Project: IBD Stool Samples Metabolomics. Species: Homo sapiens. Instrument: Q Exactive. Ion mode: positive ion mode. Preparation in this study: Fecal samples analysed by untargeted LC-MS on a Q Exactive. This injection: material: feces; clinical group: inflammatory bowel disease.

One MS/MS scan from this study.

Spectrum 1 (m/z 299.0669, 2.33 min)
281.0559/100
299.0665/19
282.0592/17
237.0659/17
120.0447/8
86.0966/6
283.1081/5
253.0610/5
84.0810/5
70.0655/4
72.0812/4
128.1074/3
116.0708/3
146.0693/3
Ion formula C15H11N2O5+; adduct and structure open.
Assigned peaks: 299.0665 C15H11N2O5+ precursor | 281.0559 C15H9N2O4+ (H2O lost) | 253.0610 C14H9N2O3+ (CH2O2 lost) | 237.0659 C14H9N2O2+ (CH2O3 lost) | 120.0447 C7H6NO+
